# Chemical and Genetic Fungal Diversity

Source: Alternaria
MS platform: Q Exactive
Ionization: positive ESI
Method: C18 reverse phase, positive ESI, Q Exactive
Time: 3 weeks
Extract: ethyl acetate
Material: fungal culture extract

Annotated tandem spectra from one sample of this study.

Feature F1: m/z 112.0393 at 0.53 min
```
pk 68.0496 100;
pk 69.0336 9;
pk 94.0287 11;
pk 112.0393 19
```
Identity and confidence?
The ion is C5H6NO2+.
Peak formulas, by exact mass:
  68.0496 C4H6N+ (CO2 lost)
  69.0336 C4H5O+ (HNCO lost)
  94.0287 C5H4NO+ (H2O lost)
  112.0393 C5H6NO2+ (precursor)

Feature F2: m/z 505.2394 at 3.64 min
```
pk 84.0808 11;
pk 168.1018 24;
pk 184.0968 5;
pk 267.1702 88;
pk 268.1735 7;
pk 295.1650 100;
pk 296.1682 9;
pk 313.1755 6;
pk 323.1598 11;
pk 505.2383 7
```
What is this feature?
Best formula C22H36N2O11 as [M+H]+; not identified further.
Peak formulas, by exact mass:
  84.0808 C5H10N+
  168.1018 C9H14NO2+
  184.0968 C9H14NO3+
  267.1702 C14H23N2O3+
  295.1650 C15H23N2O4+
  313.1755 C15H25N2O5+
  323.1598 C16H23N2O5+
  505.2383 C22H37N2O11+ (precursor)

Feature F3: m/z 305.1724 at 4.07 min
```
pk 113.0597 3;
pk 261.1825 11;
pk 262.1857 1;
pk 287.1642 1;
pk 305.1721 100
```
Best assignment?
Likely formula C16H26O4 ([M+Na]+, ion C16H26NaO4+).
Peak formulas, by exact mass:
  113.0597 C6H9O2+
  261.1825 C15H26NaO2+ (CO2 lost)
  305.1721 C16H26NaO4+ (precursor)

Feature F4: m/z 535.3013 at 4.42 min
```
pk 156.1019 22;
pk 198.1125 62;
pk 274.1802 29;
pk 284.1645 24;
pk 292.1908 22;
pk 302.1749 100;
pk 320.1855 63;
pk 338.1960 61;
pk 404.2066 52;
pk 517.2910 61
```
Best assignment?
Best formula C28H42N2O8 as [M+H]+; not identified further.
Peak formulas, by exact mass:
  156.1019 C8H14NO2+
  198.1125 C10H16NO3+
  274.1802 C17H24NO2+
  284.1645 C18H22NO2+
  292.1908 C17H26NO3+
  302.1749 C18H24NO3+
  320.1855 C18H26NO4+
  338.1960 C18H28NO5+
  404.2066 C22H30NO6+
  517.2910 C28H41N2O7+ (H2O lost)

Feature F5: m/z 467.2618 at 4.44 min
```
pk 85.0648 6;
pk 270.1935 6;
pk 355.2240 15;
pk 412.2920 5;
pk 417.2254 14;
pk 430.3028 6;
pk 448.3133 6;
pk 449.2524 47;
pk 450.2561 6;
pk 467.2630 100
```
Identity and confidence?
Likely formula C23H40O8 ([M+Na]+, ion C23H40NaO8+).
Peak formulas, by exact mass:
  85.0648 C5H9O+
  449.2524 C23H38NaO7+ (H2O lost)
  467.2630 C23H40NaO8+ (precursor)

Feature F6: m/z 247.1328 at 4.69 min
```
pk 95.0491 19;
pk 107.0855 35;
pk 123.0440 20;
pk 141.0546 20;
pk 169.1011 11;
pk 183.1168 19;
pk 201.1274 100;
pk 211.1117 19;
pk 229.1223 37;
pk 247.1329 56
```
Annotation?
The ion is C15H19O3+.
Peak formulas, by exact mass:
  95.0491 C6H7O+
  107.0855 C8H11+
  123.0440 C7H7O2+
  141.0546 C7H9O3+
  169.1011 C13H13+ (C2H6O3 lost)
  183.1168 C14H15+ (CH2O2 + H2O lost)
  201.1274 C14H17O+ (CH2O2 lost)
  211.1117 C15H15O+ (2 H2O lost)
  229.1223 C15H17O2+ (H2O lost)
  247.1329 C15H19O3+ (precursor)

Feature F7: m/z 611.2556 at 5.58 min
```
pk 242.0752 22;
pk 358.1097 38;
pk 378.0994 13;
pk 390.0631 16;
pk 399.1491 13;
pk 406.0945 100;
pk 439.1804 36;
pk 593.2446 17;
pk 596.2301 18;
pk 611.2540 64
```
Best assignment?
Level 4: C29H33F2N8O5+.
Peak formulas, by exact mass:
  378.0994 C19H13FN5O3+
  390.0631 C19H9FN5O4+
  593.2446 C29H31F2N8O4+ (H2O lost)
  596.2301 C28H30F2N8O5+•
  611.2540 C29H33F2N8O5+ (precursor)

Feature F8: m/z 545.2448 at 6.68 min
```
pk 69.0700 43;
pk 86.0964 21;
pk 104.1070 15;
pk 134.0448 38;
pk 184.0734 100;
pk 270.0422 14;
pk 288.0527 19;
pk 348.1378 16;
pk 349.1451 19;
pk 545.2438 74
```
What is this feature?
Formula C32H33FN2O5 ([M+H]+), rings plus double bonds: 17. No structure assigned.
Peak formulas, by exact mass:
  69.0700 C5H9+
  86.0964 C5H12N+
  104.1070 C5H14NO+
  134.0448 C4H8NO4+
  348.1378 C25H18NO+
  349.1451 C19H22FO5+
  545.2438 C32H34FN2O5+ (precursor)

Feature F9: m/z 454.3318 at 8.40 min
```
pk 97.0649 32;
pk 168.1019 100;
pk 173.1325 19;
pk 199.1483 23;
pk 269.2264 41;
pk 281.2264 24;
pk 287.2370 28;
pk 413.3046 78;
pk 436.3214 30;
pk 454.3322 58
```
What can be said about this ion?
The ion is C29H44NO3+.
Peak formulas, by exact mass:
  97.0649 C6H9O+
  168.1019 C9H14NO2+
  173.1325 C13H17+
  199.1483 C15H19+
  269.2264 C20H29+
  281.2264 C21H29+
  287.2370 C20H31O+
  413.3046 C27H41O3+ (C2H3N lost)
  436.3214 C29H42NO2+ (H2O lost)
  454.3322 C29H44NO3+ (precursor)

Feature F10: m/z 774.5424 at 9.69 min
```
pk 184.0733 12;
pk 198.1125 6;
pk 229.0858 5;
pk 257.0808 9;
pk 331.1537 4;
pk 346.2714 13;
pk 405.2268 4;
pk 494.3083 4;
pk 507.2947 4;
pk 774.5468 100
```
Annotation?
Precursor ion composition C45H77NO7P+; no structure assigned.
Peak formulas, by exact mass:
  184.0733 C5H15NO4P+
  198.1125 C10H16NO3+
  229.0858 C14H13O3+
  257.0808 C15H13O4+
  774.5468 C45H77NO7P+ (precursor)

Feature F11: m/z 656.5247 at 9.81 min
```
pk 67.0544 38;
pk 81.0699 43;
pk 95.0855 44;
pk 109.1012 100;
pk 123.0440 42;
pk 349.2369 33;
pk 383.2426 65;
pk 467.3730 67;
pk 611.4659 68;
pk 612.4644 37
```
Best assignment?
Tentative composition C41H70NO5+. This ion alone may not settle the call.
Peak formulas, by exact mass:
  67.0544 C5H7+
  81.0699 C6H9+
  95.0855 C7H11+
  109.1012 C8H13+
  123.0440 C7H7O2+
  349.2369 C21H33O4+
  467.3730 C28H51O5+
  611.4659 C39H63O5+ (C2H7N lost)
  612.4644 C38H62NO5+ (C3H8 lost)

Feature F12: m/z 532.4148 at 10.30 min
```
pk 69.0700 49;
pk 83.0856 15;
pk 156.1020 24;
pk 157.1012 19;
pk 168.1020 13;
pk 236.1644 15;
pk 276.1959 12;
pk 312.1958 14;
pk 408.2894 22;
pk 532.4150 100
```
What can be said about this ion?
Precursor ion composition C36H54NO2+; no structure assigned.
Peak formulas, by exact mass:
  69.0700 C5H9+
  83.0856 C6H11+
  156.1020 C8H14NO2+
  157.1012 C12H13+
  168.1020 C9H14NO2+
  236.1644 C14H22NO2+
  276.1959 C17H26NO2+
  312.1958 C20H26NO2+
  408.2894 C27H38NO2+
  532.4150 C36H54NO2+ (precursor)
